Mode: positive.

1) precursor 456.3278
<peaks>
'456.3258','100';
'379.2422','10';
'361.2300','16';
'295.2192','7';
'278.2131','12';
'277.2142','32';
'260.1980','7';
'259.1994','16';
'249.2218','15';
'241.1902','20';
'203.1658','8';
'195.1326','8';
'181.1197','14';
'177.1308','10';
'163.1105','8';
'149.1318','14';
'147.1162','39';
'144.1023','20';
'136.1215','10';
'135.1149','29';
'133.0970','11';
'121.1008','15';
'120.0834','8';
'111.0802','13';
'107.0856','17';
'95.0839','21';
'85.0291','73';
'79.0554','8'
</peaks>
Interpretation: Lipid: CAR 18:2;O2 (C25H45NO6, [M+H]+). Elutes at 6.1 min.
Fragment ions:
- 79.0554 C6H7+
- 85.0291 C4H5O2+
- 95.0839 C7H11+
- 107.0856 C8H11+
- 111.0802 C7H11O+
- 121.1008 C9H13+
- 135.1149 C10H15+
- 144.1023 C7H14NO2+
- 147.1162 C11H15+
- 149.1318 C11H17+
- 163.1105 C11H15O+
- 249.2218 C17H29O+
- 277.2142 C18H29O2+
- 278.2131 C17H28NO2+
- 456.3258 C25H46NO6+ precursor

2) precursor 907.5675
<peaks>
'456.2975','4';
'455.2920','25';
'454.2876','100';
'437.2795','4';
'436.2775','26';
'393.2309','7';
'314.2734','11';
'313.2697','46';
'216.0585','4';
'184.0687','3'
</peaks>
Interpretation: The ion is C42H89N2O14P2+. Elutes at 6.6 min.
Fragment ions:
- 313.2697 C19H37O3+

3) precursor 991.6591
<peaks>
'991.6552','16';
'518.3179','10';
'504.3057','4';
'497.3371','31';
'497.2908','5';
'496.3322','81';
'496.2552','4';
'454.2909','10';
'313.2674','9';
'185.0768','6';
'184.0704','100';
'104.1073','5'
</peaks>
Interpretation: The ion is C48H101N2O14P2+. Elutes at 6.6 min.
Fragment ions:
- 104.1073 C5H14NO+
- 185.0768 C4H13N2O6+

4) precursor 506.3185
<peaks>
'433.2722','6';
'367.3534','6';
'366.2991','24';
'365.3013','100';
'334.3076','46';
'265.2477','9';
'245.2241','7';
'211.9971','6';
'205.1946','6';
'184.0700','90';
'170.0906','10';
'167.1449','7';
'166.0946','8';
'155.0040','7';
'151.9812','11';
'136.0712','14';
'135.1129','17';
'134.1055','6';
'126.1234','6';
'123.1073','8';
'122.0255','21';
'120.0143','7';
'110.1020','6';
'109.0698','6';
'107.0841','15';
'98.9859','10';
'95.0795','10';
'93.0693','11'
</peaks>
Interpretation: Level 4: C25H49NO7P+. Elutes at 6.9 min.
Fragment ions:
- 93.0693 C7H9+
- 107.0841 C8H11+
- 205.1946 C15H25+
- 245.2241 C18H29+
- 334.3076 C22H40NO+
- 365.3013 C23H41O3+
- 366.2991 C22H40NO3+
- 367.3534 C24H47O2+
- 433.2722 C22H42O6P+ loss of C3H7NO

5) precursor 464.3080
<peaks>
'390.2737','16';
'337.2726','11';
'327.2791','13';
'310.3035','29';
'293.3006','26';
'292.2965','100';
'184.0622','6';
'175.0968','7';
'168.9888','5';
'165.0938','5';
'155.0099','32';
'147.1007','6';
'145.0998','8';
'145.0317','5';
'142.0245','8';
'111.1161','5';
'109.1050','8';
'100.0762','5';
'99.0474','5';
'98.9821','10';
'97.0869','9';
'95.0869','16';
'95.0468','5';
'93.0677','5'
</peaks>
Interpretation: Ion C23H47NO6P+, likely [M+H]+ of C23H46NO6P; structure open. Elutes at 6.9 min.
Structure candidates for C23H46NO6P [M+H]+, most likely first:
- CCCCCC=CCC=CCCCCCCCCNCCOP(=O)(O)OCC(O)CO (in silico) 0.14
- something else 0.86
Fragment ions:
- 95.0869 C7H11+
- 100.0762 C5H10NO+
- 111.1161 C8H15+
- 142.0245 C2H9NO4P+
- 145.0998 C11H13+
- 147.1007 C7H15O3+
- 155.0099 C3H8O5P+
- 168.9888 C3H6O6P+
- 292.2965 C20H38N+
- 337.2726 C21H37O3+
- 390.2737 C20H41NO4P+ loss of C3H6O2

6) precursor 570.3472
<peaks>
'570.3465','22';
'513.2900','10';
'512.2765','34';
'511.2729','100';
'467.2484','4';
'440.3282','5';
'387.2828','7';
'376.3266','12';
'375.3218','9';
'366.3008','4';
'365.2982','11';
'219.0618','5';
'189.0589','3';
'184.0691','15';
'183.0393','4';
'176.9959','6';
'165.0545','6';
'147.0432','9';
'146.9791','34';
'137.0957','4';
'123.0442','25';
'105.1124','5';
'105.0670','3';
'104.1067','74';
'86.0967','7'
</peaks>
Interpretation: Formula only (level 4): ion C28H54NNaO7P+; adduct uncertain. Elutes at 7.0 min.
Fragment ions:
- 86.0967 C5H12N+
- 104.1067 C5H14NO+
- 123.0442 C7H7O2+
- 147.0432 C9H7O2+
- 165.0545 C9H9O3+
- 467.2484 C23H41NaO6P+
- 511.2729 C25H45NaO7P+ loss of C3H9N
- 513.2900 C25H47NaO7P+ loss of C3H7N
- 570.3465 C28H54NNaO7P+ precursor

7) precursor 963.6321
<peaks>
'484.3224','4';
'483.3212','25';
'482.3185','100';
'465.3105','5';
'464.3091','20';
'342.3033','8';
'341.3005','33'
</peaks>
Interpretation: The ion is C46H97N2O14P2+. Elutes at 7.2 min.
Fragment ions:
- 341.3005 C21H41O3+

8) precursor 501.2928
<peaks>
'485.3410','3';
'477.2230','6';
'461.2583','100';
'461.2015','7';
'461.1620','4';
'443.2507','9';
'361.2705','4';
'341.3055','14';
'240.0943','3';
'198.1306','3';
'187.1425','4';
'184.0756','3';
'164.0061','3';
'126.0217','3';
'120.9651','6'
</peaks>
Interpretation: The ion is C24H47NaO7P+. Another ion of the same compound would help confirm this. Elutes at 7.3 min.
Fragment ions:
- 341.3055 C21H41O3+
- 461.2583 C21H43NaO7P+ loss of C3H4

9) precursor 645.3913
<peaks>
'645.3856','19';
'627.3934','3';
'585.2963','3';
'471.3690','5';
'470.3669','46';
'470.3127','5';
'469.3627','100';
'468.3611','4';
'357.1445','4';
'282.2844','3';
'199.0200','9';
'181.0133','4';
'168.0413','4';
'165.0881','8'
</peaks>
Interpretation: Ion C35H58NaO9+, likely [M+Na]+ of C35H58O9; structure open. Elutes at 7.5 min.
Fragment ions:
- 165.0881 C8H14NaO2+
- 181.0133 C8H5O5+
- 199.0200 C6H8NaO6+
- 469.3627 C29H50NaO3+

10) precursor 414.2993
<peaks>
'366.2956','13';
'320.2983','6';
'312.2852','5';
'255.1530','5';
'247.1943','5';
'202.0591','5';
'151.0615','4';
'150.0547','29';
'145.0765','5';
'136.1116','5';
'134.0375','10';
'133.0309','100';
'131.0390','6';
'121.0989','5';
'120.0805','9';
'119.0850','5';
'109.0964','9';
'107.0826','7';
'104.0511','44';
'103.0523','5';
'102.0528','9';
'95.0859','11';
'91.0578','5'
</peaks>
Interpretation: Ion C23H44NO3S+, likely [M+H]+ of C23H43NO3S; structure open. Elutes at 8.4 min.
Fragment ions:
- 91.0578 C4H11S+
- 95.0859 C7H11+
- 103.0523 C8H7+
- 104.0511 C4H10NS+
- 119.0850 C9H11+
- 120.0805 C8H10N+
- 133.0309 C5H9O2S+
- 136.1116 C9H14N+
- 150.0547 C8H8NO2+

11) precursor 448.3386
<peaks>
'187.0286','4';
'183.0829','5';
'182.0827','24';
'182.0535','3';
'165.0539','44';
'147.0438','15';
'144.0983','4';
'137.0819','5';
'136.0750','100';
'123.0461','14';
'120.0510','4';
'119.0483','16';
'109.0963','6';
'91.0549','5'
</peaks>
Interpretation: Level 2: C27H45NO4 | [M+H]+ | O=C(O)C(Cc1ccc(O)cc1)NC(=O)CCCCCCCCCCCCCCCCC The spectrum does not place double bonds or branches. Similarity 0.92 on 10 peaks. Elutes at 8.4 min.
Fragment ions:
- 91.0549 C7H7+
- 119.0483 C8H7O+
- 136.0750 C8H10NO+
- 137.0819 C5H13O4+
- 147.0438 C9H7O2+
- 165.0539 C9H9O3+

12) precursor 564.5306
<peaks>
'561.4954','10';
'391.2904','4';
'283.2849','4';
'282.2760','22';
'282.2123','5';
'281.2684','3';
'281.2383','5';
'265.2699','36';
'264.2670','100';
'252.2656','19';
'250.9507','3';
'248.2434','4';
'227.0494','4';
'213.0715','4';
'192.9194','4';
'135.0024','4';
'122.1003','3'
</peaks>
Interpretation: Fragments are those of a ceramide. Mass fits Cer 18:1;O2/18:1, C36H69NO3, as [M+H]+. Elutes at 12.0 min.
Fragment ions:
- 252.2656 C17H34N+
- 264.2670 C18H34N+
- 282.2760 C18H36NO+

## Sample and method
Sample origin: Mus musculus
Acquired on: maXis
Health: healthy
Extract: methanol-water (7:3)
Method: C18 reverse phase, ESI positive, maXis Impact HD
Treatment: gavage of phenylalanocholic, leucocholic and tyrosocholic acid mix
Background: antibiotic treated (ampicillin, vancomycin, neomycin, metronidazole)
Material: ileum
Study: Antibiotic Mice All Tissue
Tags: Antibiotics, Bile Acids, Mice tissue
